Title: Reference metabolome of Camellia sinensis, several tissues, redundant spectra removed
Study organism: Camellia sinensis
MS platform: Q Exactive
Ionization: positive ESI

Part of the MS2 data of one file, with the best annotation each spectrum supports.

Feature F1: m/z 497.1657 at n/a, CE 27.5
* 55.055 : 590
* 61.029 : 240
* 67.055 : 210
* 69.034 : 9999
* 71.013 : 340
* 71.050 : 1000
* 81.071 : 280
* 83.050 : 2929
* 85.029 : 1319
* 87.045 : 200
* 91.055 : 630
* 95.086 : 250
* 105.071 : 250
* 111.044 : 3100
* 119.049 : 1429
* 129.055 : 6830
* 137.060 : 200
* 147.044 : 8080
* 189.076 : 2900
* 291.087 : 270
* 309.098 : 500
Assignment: Ion formula C23H29O12+; adduct and structure open. Estimated probability 0.97.
Peak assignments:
  55.055 C4H7+
  69.034 C4H5O+
  71.050 C4H7O+
  83.050 C5H7O+
  85.029 C4H5O2+
  91.055 C7H7+
  111.044 C6H7O2+
  119.049 C8H7O+
  129.055 C6H9O3+
  147.044 C9H7O2+
  189.076 C8H13O5+
  309.098 C15H17O7+ loss of C8H12O5

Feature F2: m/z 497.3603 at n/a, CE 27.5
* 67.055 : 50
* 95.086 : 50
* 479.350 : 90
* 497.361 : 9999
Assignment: Ion formula C30H50NaO4+; adduct and structure open. Estimated probability 0.92.
Peak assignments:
  67.055 C5H7+
  95.086 C7H11+
  479.350 C30H48NaO3+ loss of H2O
  497.361 C30H50NaO4+ precursor

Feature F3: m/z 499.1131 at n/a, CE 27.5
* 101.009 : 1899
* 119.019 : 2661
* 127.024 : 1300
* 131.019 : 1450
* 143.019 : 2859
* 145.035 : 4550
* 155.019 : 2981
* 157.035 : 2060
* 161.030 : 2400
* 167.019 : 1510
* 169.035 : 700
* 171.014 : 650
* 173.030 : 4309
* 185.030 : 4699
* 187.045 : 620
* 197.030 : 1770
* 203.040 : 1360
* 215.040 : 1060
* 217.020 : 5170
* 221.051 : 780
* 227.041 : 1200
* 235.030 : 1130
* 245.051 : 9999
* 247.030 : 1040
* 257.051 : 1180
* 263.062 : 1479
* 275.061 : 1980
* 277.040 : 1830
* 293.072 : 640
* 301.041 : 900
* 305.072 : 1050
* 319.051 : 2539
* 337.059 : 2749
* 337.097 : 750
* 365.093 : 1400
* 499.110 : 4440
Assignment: Unassigned.

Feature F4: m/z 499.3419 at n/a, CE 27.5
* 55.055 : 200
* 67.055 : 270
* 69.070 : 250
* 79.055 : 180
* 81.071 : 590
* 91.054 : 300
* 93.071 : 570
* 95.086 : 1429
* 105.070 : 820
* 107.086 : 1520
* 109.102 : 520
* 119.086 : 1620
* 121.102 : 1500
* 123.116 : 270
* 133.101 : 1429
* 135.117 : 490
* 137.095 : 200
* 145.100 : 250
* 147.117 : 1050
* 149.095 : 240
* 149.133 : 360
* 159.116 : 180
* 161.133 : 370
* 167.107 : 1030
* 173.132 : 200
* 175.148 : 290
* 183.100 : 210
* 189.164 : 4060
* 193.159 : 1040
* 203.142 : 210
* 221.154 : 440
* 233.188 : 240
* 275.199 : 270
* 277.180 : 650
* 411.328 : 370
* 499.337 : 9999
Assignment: Unassigned.

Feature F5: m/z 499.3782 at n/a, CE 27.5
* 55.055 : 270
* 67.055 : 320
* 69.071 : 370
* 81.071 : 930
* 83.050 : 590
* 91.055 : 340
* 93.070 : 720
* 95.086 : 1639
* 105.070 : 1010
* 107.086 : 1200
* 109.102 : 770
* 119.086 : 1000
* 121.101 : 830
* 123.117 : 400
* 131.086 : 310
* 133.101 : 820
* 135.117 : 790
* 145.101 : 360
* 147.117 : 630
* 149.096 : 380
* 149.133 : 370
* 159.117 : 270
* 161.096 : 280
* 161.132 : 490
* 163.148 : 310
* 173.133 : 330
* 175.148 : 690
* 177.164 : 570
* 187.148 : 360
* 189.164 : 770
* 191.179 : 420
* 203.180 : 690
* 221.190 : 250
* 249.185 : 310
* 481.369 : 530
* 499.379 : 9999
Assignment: Ion formula C32H51O4+; adduct and structure open. Likely class: Prenol lipids. Estimated probability 1.00.
Peak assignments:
  55.055 C4H7+
  67.055 C5H7+
  69.071 C5H9+
  81.071 C6H9+
  83.050 C5H7O+
  91.055 C7H7+
  93.070 C7H9+
  95.086 C7H11+
  105.070 C8H9+
  107.086 C8H11+
  109.102 C8H13+
  119.086 C9H11+
  121.101 C9H13+
  123.117 C9H15+
  131.086 C10H11+
  133.101 C10H13+
  135.117 C10H15+
  145.101 C11H13+
  147.117 C11H15+
  149.096 C10H13O+
  149.133 C11H17+
  159.117 C12H15+
  161.096 C11H13O+
  161.132 C12H17+
  163.148 C12H19+
  173.133 C13H17+
  175.148 C13H19+
  177.164 C13H21+
  187.148 C14H19+
  189.164 C14H21+
  191.179 C14H23+
  203.180 C15H23+
  221.190 C15H25O+
  249.185 C16H25O2+
  481.369 C32H49O3+ loss of H2O
  499.379 C32H51O4+ precursor

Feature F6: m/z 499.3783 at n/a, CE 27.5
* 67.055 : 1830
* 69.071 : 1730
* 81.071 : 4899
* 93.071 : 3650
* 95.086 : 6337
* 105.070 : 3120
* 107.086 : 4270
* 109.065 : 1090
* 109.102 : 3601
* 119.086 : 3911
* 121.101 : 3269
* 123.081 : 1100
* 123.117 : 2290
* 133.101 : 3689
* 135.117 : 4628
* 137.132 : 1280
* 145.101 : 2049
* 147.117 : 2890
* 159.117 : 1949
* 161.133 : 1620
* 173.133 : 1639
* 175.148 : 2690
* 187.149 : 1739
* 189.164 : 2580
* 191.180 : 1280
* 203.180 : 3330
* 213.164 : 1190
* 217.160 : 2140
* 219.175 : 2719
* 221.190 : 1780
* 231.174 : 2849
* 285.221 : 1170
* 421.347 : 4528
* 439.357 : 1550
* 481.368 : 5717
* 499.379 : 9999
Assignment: C32H50O4, [M+H]+: 2a-Acetoxy-3,22-stictandione or an isomer (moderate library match). CC(=O)OC1CC2(C)C(CCC3(C)C2CCC2C4(C)CCC(C)(C)C(=O)C4CCC23C)C(C)(C)C1=O.
Peak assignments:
  67.055 C5H7+
  69.071 C5H9+
  81.071 C6H9+
  93.071 C7H9+
  95.086 C7H11+
  105.070 C8H9+
  107.086 C8H11+
  109.102 C8H13+
  119.086 C9H11+
  121.101 C9H13+
  123.117 C9H15+
  133.101 C10H13+
  135.117 C10H15+
  137.132 C10H17+
  145.101 C11H13+
  147.117 C11H15+
  159.117 C12H15+
  161.133 C12H17+
  173.133 C13H17+
  175.148 C13H19+
  187.149 C14H19+
  189.164 C14H21+
  191.180 C14H23+
  203.180 C15H23+
  219.175 C15H23O+
  421.347 C30H45O+ loss of C2H6O3
  439.357 C30H47O2+ loss of C2H4O2
  499.379 C32H51O4+ precursor

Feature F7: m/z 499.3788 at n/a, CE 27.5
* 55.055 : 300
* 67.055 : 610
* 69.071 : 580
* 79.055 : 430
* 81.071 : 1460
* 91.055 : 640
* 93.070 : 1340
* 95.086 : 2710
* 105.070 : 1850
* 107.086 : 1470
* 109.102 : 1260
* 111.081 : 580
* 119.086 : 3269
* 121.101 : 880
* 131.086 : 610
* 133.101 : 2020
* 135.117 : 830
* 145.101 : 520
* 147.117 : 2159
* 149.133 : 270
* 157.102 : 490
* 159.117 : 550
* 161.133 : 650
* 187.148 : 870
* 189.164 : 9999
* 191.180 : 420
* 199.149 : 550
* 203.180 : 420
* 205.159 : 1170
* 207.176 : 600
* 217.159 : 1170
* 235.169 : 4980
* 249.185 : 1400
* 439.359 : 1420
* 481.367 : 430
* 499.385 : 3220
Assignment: Ion formula C32H51O4+; adduct and structure open. Likely class: Prenol lipids. Estimated probability 1.00.
Peak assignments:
  67.055 C5H7+
  69.071 C5H9+
  79.055 C6H7+
  81.071 C6H9+
  91.055 C7H7+
  93.070 C7H9+
  95.086 C7H11+
  105.070 C8H9+
  107.086 C8H11+
  109.102 C8H13+
  111.081 C7H11O+
  119.086 C9H11+
  121.101 C9H13+
  131.086 C10H11+
  133.101 C10H13+
  135.117 C10H15+
  145.101 C11H13+
  147.117 C11H15+
  157.102 C12H13+
  159.117 C12H15+
  161.133 C12H17+
  187.148 C14H19+
  189.164 C14H21+
  191.180 C14H23+
  199.149 C15H19+
  203.180 C15H23+
  205.159 C14H21O+
  217.159 C15H21O+
  235.169 C15H23O2+
  249.185 C16H25O2+
  439.359 C30H47O2+ loss of C2H4O2
  481.367 C32H49O3+ loss of H2O

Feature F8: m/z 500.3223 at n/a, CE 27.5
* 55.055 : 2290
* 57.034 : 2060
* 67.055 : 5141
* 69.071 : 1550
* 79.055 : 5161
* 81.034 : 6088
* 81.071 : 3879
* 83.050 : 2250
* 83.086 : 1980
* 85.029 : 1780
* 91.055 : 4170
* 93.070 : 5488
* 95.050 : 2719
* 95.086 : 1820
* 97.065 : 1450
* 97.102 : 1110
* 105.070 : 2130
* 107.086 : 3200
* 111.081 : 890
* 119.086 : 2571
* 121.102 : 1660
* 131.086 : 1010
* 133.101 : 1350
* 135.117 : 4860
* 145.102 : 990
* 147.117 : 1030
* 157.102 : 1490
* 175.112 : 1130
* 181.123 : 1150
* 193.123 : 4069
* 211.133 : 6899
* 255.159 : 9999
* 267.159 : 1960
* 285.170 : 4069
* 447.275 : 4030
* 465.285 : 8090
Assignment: Ion C26H46NO8+, likely [M+NH4]+ of C26H42O8; structure open. Estimated probability 0.99.
Peak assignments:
  55.055 C4H7+
  57.034 C3H5O+
  67.055 C5H7+
  69.071 C5H9+
  79.055 C6H7+
  81.034 C5H5O+
  81.071 C6H9+
  83.050 C5H7O+
  83.086 C6H11+
  85.029 C4H5O2+
  91.055 C7H7+
  93.070 C7H9+
  95.050 C6H7O+
  95.086 C7H11+
  97.065 C6H9O+
  97.102 C7H13+
  105.070 C8H9+
  107.086 C8H11+
  111.081 C7H11O+
  119.086 C9H11+
  121.102 C9H13+
  131.086 C10H11+
  133.101 C10H13+
  135.117 C10H15+
  145.102 C11H13+
  147.117 C11H15+
  157.102 C12H13+
  175.112 C12H15O+
  181.123 C11H17O2+
  193.123 C12H17O2+
  211.133 C12H19O3+
  255.159 C14H23O4+
  267.159 C15H23O4+
  285.170 C15H25O5+
  447.275 C26H39O6+ loss of 2 H2O + NH3
  465.285 C26H41O7+ loss of H2O + NH3

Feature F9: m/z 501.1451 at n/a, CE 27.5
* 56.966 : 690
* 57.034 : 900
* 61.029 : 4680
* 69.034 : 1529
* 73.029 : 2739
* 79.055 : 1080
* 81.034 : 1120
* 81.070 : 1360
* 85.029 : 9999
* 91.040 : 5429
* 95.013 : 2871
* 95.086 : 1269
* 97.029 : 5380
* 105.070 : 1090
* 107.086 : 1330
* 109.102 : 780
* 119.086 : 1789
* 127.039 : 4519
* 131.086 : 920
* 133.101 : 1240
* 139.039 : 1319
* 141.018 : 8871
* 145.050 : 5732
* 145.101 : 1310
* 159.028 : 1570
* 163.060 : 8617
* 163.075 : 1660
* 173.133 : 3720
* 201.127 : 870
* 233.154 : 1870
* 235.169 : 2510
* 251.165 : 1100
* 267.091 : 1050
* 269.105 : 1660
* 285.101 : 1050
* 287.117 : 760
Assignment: Ion formula C18H29O16+; adduct and structure open. Likely class: Organooxygen compounds. Estimated probability 1.00.
Peak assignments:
  57.034 C3H5O+
  61.029 C2H5O2+
  69.034 C4H5O+
  73.029 C3H5O2+
  79.055 C6H7+
  81.034 C5H5O+
  81.070 C6H9+
  85.029 C4H5O2+
  91.040 C3H7O3+
  95.013 C5H3O2+
  95.086 C7H11+
  97.029 C5H5O2+
  105.070 C8H9+
  107.086 C8H11+
  109.102 C8H13+
  119.086 C9H11+
  127.039 C6H7O3+
  131.086 C10H11+
  133.101 C10H13+
  139.039 C7H7O3+
  141.018 C6H5O4+
  145.050 C6H9O4+
  145.101 C11H13+
  159.028 C6H7O5+
  163.060 C6H11O5+
  163.075 C10H11O2+
  173.133 C13H17+
  201.127 C14H17O+
  233.154 C15H21O2+

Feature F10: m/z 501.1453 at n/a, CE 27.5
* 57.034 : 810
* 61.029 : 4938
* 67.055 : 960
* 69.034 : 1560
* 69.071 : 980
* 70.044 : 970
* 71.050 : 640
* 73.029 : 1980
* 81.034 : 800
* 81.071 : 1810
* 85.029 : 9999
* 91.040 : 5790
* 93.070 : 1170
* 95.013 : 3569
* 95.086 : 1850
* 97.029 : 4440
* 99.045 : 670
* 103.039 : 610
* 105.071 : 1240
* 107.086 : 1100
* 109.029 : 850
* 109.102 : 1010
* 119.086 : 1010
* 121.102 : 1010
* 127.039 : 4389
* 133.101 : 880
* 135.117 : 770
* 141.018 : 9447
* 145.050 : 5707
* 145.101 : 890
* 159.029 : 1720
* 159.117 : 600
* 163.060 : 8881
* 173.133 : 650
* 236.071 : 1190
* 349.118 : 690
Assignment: Ion formula C18H29O16+; adduct and structure open. Likely class: Organooxygen compounds. Estimated probability 1.00.
Peak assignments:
  57.034 C3H5O+
  61.029 C2H5O2+
  67.055 C5H7+
  69.034 C4H5O+
  69.071 C5H9+
  71.050 C4H7O+
  73.029 C3H5O2+
  81.034 C5H5O+
  81.071 C6H9+
  85.029 C4H5O2+
  91.040 C3H7O3+
  93.070 C7H9+
  95.013 C5H3O2+
  95.086 C7H11+
  97.029 C5H5O2+
  99.045 C5H7O2+
  103.039 C4H7O3+
  105.071 C8H9+
  107.086 C8H11+
  109.029 C6H5O2+
  109.102 C8H13+
  119.086 C9H11+
  121.102 C9H13+
  127.039 C6H7O3+
  133.101 C10H13+
  135.117 C10H15+
  141.018 C6H5O4+
  145.050 C6H9O4+
  145.101 C11H13+
  159.029 C6H7O5+
  159.117 C12H15+
  163.060 C6H11O5+
  173.133 C13H17+

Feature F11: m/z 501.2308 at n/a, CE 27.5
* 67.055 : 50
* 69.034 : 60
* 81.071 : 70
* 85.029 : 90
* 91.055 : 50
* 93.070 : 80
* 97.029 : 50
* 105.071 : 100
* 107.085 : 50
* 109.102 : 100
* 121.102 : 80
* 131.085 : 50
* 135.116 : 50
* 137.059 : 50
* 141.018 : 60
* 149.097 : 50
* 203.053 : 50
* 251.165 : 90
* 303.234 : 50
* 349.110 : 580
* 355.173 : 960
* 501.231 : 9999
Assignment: Ion C22H38NaO11+, likely [M+Na]+ of C22H38O11; structure open. Estimated probability 0.98.
Peak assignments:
  67.055 C5H7+
  69.034 C4H5O+
  81.071 C6H9+
  85.029 C4H5O2+
  91.055 C7H7+
  93.070 C7H9+
  97.029 C5H5O2+
  105.071 C8H9+
  107.085 C8H11+
  109.102 C8H13+
  121.102 C9H13+
  131.085 C10H11+
  137.059 C8H9O2+
  141.018 C6H5O4+
  149.097 C10H13O+
  203.053 C6H12NaO6+
  251.165 C15H23O3+
  349.110 C12H22NaO10+ loss of C10H16O
  355.173 C16H28NaO7+ loss of C6H10O4
  501.231 C22H38NaO11+ precursor

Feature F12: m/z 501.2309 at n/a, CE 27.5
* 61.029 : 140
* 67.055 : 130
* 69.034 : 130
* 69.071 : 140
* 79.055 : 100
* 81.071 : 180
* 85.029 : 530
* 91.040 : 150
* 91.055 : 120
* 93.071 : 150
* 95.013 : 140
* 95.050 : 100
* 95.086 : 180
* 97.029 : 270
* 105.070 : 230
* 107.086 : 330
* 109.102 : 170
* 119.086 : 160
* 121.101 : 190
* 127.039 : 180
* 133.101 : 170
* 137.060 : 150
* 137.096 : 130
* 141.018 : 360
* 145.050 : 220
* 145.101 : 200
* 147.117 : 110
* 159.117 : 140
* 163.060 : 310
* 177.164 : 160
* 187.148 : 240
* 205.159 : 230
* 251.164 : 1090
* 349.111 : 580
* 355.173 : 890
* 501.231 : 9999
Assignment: Ion C22H38NaO11+, likely [M+Na]+ of C22H38O11; structure open. Estimated probability 0.98.
Peak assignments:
  61.029 C2H5O2+
  67.055 C5H7+
  69.034 C4H5O+
  69.071 C5H9+
  79.055 C6H7+
  81.071 C6H9+
  85.029 C4H5O2+
  91.040 C3H7O3+
  91.055 C7H7+
  93.071 C7H9+
  95.013 C5H3O2+
  95.050 C6H7O+
  95.086 C7H11+
  97.029 C5H5O2+
  105.070 C8H9+
  107.086 C8H11+
  109.102 C8H13+
  119.086 C9H11+
  121.101 C9H13+
  127.039 C6H7O3+
  133.101 C10H13+
  137.060 C8H9O2+
  137.096 C9H13O+
  141.018 C6H5O4+
  145.050 C6H9O4+
  145.101 C11H13+
  147.117 C11H15+
  159.117 C12H15+
  163.060 C6H11O5+
  177.164 C13H21+
  187.148 C14H19+
  205.159 C14H21O+
  251.164 C15H23O3+
  349.111 C12H22NaO10+ loss of C10H16O
  355.173 C16H28NaO7+ loss of C6H10O4
  501.231 C22H38NaO11+ precursor

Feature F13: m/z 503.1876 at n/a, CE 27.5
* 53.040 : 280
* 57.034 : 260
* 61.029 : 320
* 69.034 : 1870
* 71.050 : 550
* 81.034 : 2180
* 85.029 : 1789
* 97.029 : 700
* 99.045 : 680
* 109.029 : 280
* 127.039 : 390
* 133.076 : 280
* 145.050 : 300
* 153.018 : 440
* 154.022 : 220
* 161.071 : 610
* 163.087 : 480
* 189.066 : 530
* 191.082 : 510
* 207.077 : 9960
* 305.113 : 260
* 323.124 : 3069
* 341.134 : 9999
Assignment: Ion C21H31N2O12+, likely [M+H]+ of C21H30N2O12; structure open. Estimated probability 0.92.
Peak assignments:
  69.034 C4H5O+
  71.050 C4H7O+
  81.034 C5H5O+
  85.029 C4H5O2+
  97.029 C5H5O2+
  99.045 C5H7O2+
  153.018 C7H5O4+
  161.071 C9H9N2O+
  163.087 C9H11N2O+
  189.066 C10H9N2O2+
  191.082 C10H11N2O2+
  207.077 C10H11N2O3+
  323.124 C15H19N2O6+ loss of C6H12O6
  341.134 C15H21N2O7+ loss of C6H10O5

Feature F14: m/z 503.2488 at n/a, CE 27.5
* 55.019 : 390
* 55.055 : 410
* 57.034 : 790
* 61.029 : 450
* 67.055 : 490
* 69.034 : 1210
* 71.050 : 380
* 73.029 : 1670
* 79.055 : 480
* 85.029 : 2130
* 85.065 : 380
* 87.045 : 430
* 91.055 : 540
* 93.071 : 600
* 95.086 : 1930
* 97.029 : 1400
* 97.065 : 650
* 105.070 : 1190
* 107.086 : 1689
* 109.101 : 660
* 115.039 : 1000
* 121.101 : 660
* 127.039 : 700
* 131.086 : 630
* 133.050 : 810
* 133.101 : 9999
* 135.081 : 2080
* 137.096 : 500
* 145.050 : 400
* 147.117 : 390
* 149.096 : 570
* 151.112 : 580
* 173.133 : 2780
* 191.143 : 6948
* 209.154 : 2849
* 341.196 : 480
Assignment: Ion C24H39O11+, likely [M+H]+ of C24H38O11; structure open. Likely class: Prenol lipids. Estimated probability 0.82.
Peak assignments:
  55.055 C4H7+
  57.034 C3H5O+
  61.029 C2H5O2+
  67.055 C5H7+
  69.034 C4H5O+
  73.029 C3H5O2+
  79.055 C6H7+
  85.029 C4H5O2+
  87.045 C4H7O2+
  91.055 C7H7+
  93.071 C7H9+
  95.086 C7H11+
  97.029 C5H5O2+
  97.065 C6H9O+
  105.070 C8H9+
  107.086 C8H11+
  109.101 C8H13+
  115.039 C5H7O3+
  121.101 C9H13+
  127.039 C6H7O3+
  131.086 C10H11+
  133.050 C5H9O4+
  133.101 C10H13+
  135.081 C9H11O+
  137.096 C9H13O+
  145.050 C6H9O4+
  149.096 C10H13O+
  151.112 C10H15O+
  173.133 C13H17+
  191.143 C13H19O+
  209.154 C13H21O2+
  341.196 C18H29O6+ loss of C6H10O5

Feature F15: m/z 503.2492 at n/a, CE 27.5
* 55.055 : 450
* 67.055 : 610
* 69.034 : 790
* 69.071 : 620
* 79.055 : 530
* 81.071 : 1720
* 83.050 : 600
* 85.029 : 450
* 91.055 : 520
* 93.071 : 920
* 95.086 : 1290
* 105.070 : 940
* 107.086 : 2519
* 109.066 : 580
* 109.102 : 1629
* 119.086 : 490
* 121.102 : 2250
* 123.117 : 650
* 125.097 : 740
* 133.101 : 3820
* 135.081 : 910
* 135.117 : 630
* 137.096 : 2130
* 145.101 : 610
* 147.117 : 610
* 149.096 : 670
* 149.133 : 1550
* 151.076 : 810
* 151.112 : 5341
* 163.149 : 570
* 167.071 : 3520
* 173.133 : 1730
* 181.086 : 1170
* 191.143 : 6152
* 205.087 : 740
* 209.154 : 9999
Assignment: Ion formula C24H39O11+; adduct and structure open. Estimated probability 1.00.
Peak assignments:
  55.055 C4H7+
  67.055 C5H7+
  69.034 C4H5O+
  69.071 C5H9+
  79.055 C6H7+
  81.071 C6H9+
  83.050 C5H7O+
  85.029 C4H5O2+
  91.055 C7H7+
  93.071 C7H9+
  95.086 C7H11+
  105.070 C8H9+
  107.086 C8H11+
  109.066 C7H9O+
  109.102 C8H13+
  119.086 C9H11+
  121.102 C9H13+
  123.117 C9H15+
  125.097 C8H13O+
  133.101 C10H13+
  135.081 C9H11O+
  135.117 C10H15+
  137.096 C9H13O+
  145.101 C11H13+
  147.117 C11H15+
  149.096 C10H13O+
  149.133 C11H17+
  151.076 C9H11O2+
  151.112 C10H15O+
  163.149 C12H19+
  167.071 C9H11O3+
  173.133 C13H17+
  181.086 C10H13O3+
  191.143 C13H19O+
  205.087 C12H13O3+
  209.154 C13H21O2+

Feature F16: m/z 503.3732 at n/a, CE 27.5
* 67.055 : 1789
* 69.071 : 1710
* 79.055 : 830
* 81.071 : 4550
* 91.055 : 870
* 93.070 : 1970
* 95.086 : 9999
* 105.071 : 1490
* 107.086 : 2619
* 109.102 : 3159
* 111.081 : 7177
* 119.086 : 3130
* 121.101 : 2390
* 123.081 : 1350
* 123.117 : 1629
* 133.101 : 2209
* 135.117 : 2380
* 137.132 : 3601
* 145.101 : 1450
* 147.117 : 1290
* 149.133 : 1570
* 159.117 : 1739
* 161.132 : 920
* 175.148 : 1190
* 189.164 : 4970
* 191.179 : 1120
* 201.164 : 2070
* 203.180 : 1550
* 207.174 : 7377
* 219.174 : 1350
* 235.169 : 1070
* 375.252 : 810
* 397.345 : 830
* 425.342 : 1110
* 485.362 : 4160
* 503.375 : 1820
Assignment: Ion formula C31H51O5+; adduct and structure open. Estimated probability 0.99.
Peak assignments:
  67.055 C5H7+
  69.071 C5H9+
  79.055 C6H7+
  81.071 C6H9+
  91.055 C7H7+
  93.070 C7H9+
  95.086 C7H11+
  105.071 C8H9+
  107.086 C8H11+
  109.102 C8H13+
  111.081 C7H11O+
  119.086 C9H11+
  121.101 C9H13+
  123.081 C8H11O+
  123.117 C9H15+
  133.101 C10H13+
  135.117 C10H15+
  137.132 C10H17+
  145.101 C11H13+
  147.117 C11H15+
  149.133 C11H17+
  159.117 C12H15+
  161.132 C12H17+
  175.148 C13H19+
  189.164 C14H21+
  191.179 C14H23+
  201.164 C15H21+
  203.180 C15H23+
  207.174 C14H23O+
  219.174 C15H23O+
  235.169 C15H23O2+
  375.252 C23H35O4+ loss of C8H16O
  425.342 C29H45O2+ loss of C2H6O3
  485.362 C31H49O4+ loss of H2O
  503.375 C31H51O5+ precursor

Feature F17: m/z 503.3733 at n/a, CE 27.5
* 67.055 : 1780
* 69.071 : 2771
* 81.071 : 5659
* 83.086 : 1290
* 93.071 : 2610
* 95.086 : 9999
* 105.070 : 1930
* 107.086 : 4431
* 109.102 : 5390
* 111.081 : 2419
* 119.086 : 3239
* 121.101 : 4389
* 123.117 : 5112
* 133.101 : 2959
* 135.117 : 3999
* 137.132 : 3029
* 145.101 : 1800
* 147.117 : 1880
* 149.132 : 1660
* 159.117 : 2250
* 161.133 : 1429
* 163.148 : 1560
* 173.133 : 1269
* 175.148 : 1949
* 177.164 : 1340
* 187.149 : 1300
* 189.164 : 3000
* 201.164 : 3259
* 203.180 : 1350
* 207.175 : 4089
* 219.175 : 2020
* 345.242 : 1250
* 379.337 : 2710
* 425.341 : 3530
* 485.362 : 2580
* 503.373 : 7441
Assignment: Ion formula C31H51O5+; adduct and structure open. Estimated probability 0.99.
Peak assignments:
  67.055 C5H7+
  69.071 C5H9+
  81.071 C6H9+
  83.086 C6H11+
  93.071 C7H9+
  95.086 C7H11+
  105.070 C8H9+
  107.086 C8H11+
  109.102 C8H13+
  111.081 C7H11O+
  119.086 C9H11+
  121.101 C9H13+
  123.117 C9H15+
  133.101 C10H13+
  135.117 C10H15+
  137.132 C10H17+
  145.101 C11H13+
  147.117 C11H15+
  149.132 C11H17+
  159.117 C12H15+
  161.133 C12H17+
  163.148 C12H19+
  173.133 C13H17+
  175.148 C13H19+
  177.164 C13H21+
  187.149 C14H19+
  189.164 C14H21+
  201.164 C15H21+
  203.180 C15H23+
  207.175 C14H23O+
  219.175 C15H23O+
  345.242 C22H33O3+ loss of C9H18O2
  379.337 C28H43+ loss of C3H8O5
  425.341 C29H45O2+ loss of C2H6O3
  485.362 C31H49O4+ loss of H2O
  503.373 C31H51O5+ precursor

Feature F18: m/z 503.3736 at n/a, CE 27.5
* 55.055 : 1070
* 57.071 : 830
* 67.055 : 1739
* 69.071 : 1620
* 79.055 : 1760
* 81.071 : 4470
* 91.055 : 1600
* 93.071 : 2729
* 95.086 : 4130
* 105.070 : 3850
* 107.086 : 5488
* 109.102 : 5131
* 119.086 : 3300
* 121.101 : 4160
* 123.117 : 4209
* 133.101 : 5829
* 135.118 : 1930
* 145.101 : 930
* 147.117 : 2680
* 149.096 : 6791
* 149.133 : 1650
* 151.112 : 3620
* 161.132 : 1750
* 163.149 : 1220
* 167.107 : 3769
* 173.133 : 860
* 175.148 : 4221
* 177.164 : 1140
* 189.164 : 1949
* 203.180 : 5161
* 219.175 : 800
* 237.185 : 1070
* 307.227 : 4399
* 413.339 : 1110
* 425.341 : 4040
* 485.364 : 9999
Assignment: Level 3: related to the [M+H]+ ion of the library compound, CC(=O)OC(C)(C)C1CCC(C)(C2CCC3(C)C2CCC2C4(C)CCC(=O)C(C)(C)C4CCC23C)O1, with +O -CH2 (+1.9793 Da). Likely C31H50O5, observed as [M+H]+. Treat the relationship as a lead only.
Peak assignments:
  55.055 C4H7+
  67.055 C5H7+
  69.071 C5H9+
  81.071 C6H9+
  91.055 C7H7+
  93.071 C7H9+
  95.086 C7H11+
  105.070 C8H9+
  107.086 C8H11+
  109.102 C8H13+
  119.086 C9H11+
  121.101 C9H13+
  123.117 C9H15+
  133.101 C10H13+
  135.118 C10H15+
  145.101 C11H13+
  147.117 C11H15+
  149.096 C10H13O+
  149.133 C11H17+
  151.112 C10H15O+
  161.132 C12H17+
  163.149 C12H19+
  173.133 C13H17+
  175.148 C13H19+
  177.164 C13H21+
  189.164 C14H21+
  203.180 C15H23+
  219.175 C15H23O+
  425.341 C29H45O2+ loss of C2H6O3
  485.364 C31H49O4+ loss of H2O
